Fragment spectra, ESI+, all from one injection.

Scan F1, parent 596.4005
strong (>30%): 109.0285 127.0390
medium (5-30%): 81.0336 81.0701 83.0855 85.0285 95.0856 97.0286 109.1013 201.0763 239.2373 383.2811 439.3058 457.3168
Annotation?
Likely formula C29H54O11 ([M+NH4]+, ion C29H58NO11+). Class: Saccharolipids. tR 648 s.
Peaks:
  81.0336 C5H5O+
  81.0701 C6H9+
  83.0855 C6H11+
  85.0285 C4H5O2+
  95.0856 C7H11+
  97.0286 C5H5O2+
  109.0285 C6H5O2+
  109.1013 C8H13+
  127.0390 C6H7O3+
  201.0763 C9H13O5+
  239.2373 C16H31O+

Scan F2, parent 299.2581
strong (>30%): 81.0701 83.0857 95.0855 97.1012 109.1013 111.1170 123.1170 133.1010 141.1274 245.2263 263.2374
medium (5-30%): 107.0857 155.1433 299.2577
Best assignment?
Level 3: related to FA 18:2, with +H2O (+18.0106 Da). That gives C18H35O3+. Probably water added: a hydrated form, or a less dehydrated ion of the same compound; the site is not known. Treat the relationship as a lead only. tR 649 s.
Peaks:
  81.0701 C6H9+
  83.0857 C6H11+
  95.0855 C7H11+
  97.1012 C7H13+
  107.0857 C8H11+
  109.1013 C8H13+
  111.1170 C8H15+
  123.1170 C9H15+
  133.1010 C10H13+
  141.1274 C9H17O+
  155.1433 C10H19O+
  245.2263 C18H29+ (loss of 3 H2O)
  263.2374 C18H31O+ (loss of 2 H2O)
  299.2577 C18H35O3+ (precursor)

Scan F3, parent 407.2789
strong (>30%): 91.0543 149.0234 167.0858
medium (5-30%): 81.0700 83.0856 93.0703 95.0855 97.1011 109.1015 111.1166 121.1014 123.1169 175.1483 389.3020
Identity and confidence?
Likely formula C24H38O5 ([M+H]+, ion C24H39O5+). tR 660 s.
Peaks:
  81.0700 C6H9+
  83.0856 C6H11+
  91.0543 C7H7+
  93.0703 C7H9+
  95.0855 C7H11+
  97.1011 C7H13+
  109.1015 C8H13+
  111.1166 C8H15+
  121.1014 C9H13+
  123.1169 C9H15+
  149.0234 C8H5O3+
  167.0858 C13H11+
  175.1483 C13H19+

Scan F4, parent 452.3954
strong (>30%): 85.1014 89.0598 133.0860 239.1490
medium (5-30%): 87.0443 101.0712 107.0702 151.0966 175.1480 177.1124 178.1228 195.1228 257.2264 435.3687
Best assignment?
The ion is C24H54NO6+. Class: Organooxygen compounds. tR 664 s.
Peaks:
  85.1014 C6H13+
  87.0443 C4H7O2+
  107.0702 C4H11O3+
  151.0966 C6H15O4+
  175.1480 C13H19+
  178.1228 C11H16NO+
  195.1228 C8H19O5+
  239.1490 C10H23O6+
  435.3687 C24H51O6+ (loss of NH3)

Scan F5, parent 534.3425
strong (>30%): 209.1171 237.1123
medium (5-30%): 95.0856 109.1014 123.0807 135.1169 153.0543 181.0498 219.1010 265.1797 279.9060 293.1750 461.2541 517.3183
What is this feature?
Likely formula C30H44O7 ([M+NH4]+, ion C30H48NO7+). tR 665 s.
Peaks:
  95.0856 C7H11+
  109.1014 C8H13+
  123.0807 C8H11O+
  135.1169 C10H15+
  153.0543 C8H9O3+
  181.0498 C9H9O4+
  209.1171 C12H17O3+
  219.1010 C13H15O3+
  237.1123 C13H17O4+
  265.1797 C16H25O3+
  293.1750 C17H25O4+
  461.2541 C26H37O7+ (loss of C4H11N)

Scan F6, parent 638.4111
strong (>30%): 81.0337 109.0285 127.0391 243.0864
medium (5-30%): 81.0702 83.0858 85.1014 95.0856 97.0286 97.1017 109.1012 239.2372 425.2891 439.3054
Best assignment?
Likely formula C31H56O12 ([M+NH4]+, ion C31H60NO12+). Class: Saccharolipids. tR 666 s.
Peaks:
  81.0337 C5H5O+
  81.0702 C6H9+
  83.0858 C6H11+
  85.1014 C6H13+
  95.0856 C7H11+
  97.0286 C5H5O2+
  97.1017 C7H13+
  109.0285 C6H5O2+
  109.1012 C8H13+
  127.0391 C6H7O3+
  239.2372 C16H31O+
  243.0864 C11H15O6+

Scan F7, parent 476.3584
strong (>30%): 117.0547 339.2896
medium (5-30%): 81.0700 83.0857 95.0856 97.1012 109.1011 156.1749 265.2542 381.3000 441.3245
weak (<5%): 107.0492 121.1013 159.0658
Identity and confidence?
Likely formula C25H46O7 ([M+NH4]+, ion C25H50NO7+). tR 670 s.
Peaks:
  81.0700 C6H9+
  83.0857 C6H11+
  95.0856 C7H11+
  97.1012 C7H13+
  107.0492 C7H7O+
  109.1011 C8H13+
  117.0547 C5H9O3+
  121.1013 C9H13+
  156.1749 C10H22N+
  159.0658 C7H11O4+
  339.2896 C21H39O3+
  381.3000 C23H41O4+ (loss of C2H9NO3)
Structure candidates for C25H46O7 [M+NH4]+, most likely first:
  CCCCCCCCCCCCCCCC(CC(=O)OC(CO)COC(C)=O)OC(C)=O (0.09)
  not listed (0.91)

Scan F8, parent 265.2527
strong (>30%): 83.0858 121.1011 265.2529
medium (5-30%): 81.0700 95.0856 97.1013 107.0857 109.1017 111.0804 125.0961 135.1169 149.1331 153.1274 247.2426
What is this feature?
The ion is C18H33O+. Class: Fatty Acyls. tR 675 s.
Peaks:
  81.0700 C6H9+
  83.0858 C6H11+
  95.0856 C7H11+
  97.1013 C7H13+
  107.0857 C8H11+
  109.1017 C8H13+
  111.0804 C7H11O+
  121.1011 C9H13+
  125.0961 C8H13O+
  135.1169 C10H15+
  149.1331 C11H17+
  153.1274 C10H17O+
  247.2426 C18H31+ (loss of H2O)
  265.2529 C18H33O+ (precursor)

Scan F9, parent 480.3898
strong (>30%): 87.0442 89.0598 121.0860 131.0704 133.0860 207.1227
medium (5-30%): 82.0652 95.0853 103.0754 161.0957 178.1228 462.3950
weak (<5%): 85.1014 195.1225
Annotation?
Likely formula C25H50O7 ([M+NH4]+, ion C25H54NO7+). tR 687 s.
Peaks:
  85.1014 C6H13+
  87.0442 C4H7O2+
  95.0853 C7H11+
  103.0754 C5H11O2+
  121.0860 C5H13O3+
  131.0704 C6H11O3+
  161.0957 C11H13O+
  178.1228 C11H16NO+
  195.1225 C8H19O5+
  207.1227 C9H19O5+

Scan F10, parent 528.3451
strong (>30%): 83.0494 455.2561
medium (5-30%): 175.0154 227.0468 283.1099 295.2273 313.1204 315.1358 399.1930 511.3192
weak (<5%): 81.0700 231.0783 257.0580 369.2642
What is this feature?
Likely formula C28H47O6P ([M+NH4]+, ion C28H51NO6P+). tR 690 s.
Peaks:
  81.0700 C6H9+
  83.0494 C5H7O+
  175.0154 C6H8O4P+
  227.0468 C10H12O4P+
  231.0783 C10H16O4P+
  283.1099 C14H20O4P+
  295.2273 C18H31O3+
  313.1204 C15H22O5P+
  315.1358 C15H24O5P+
  399.1930 C20H32O6P+
  455.2561 C24H40O6P+ (loss of C4H11N)
  511.3192 C28H48O6P+ (loss of NH3)

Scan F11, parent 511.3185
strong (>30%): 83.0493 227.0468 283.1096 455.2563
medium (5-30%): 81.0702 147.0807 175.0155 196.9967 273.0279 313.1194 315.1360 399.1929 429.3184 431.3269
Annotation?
The ion is C28H48O6P+. Another ion of the same compound would help confirm this. tR 690 s.
Peaks:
  81.0702 C6H9+
  83.0493 C5H7O+
  147.0807 C10H11O+
  175.0155 C6H8O4P+
  227.0468 C10H12O4P+
  283.1096 C14H20O4P+
  313.1194 C15H22O5P+
  315.1360 C15H24O5P+
  399.1929 C20H32O6P+
  455.2563 C24H40O6P+ (loss of C4H8)

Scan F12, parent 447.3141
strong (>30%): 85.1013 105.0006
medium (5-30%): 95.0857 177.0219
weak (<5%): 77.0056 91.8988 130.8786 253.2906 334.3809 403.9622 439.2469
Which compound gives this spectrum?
Likely formula C24H46O5S ([M+H]+, ion C24H47O5S+). tR 701 s.
Peaks:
  85.1013 C6H13+
  95.0857 C7H11+
  105.0006 C3H5O2S+
  177.0219 C6H9O4S+

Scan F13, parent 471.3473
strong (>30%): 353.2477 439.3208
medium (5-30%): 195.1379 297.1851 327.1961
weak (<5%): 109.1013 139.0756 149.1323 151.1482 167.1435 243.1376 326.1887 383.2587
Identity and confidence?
The ion is C30H47O4+. tR 710 s.
Peaks:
  109.1013 C8H13+
  195.1379 C12H19O2+
  297.1851 C20H25O2+
  327.1961 C21H27O3+
  353.2477 C24H33O2+
  439.3208 C29H43O3+ (loss of CH4O)

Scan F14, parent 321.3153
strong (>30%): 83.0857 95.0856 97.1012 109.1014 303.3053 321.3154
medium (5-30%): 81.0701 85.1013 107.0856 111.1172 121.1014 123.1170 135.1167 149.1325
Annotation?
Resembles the [M+H-H2O]+ spectrum of FA 18:1 (m/z 265.2526); the precursor differs by +C4H8. That gives C22H41O+. Most simply C4H8 more (longer chain), position undetermined. The scaffold is a hypothesis. tR 749 s.
Peaks:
  81.0701 C6H9+
  83.0857 C6H11+
  85.1013 C6H13+
  95.0856 C7H11+
  97.1012 C7H13+
  107.0856 C8H11+
  109.1014 C8H13+
  111.1172 C8H15+
  121.1014 C9H13+
  123.1170 C9H15+
  135.1167 C10H15+
  149.1325 C11H17+
  303.3053 C22H39+ (loss of H2O)
  321.3154 C22H41O+ (precursor)

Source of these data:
Source given for the study: environmental samples
MS platform: Q Exactive
Extract: solid phase extraction (PPL), methanol
Method: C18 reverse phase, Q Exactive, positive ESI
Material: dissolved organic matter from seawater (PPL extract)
Study: Lab ETNP 2017 and 2018
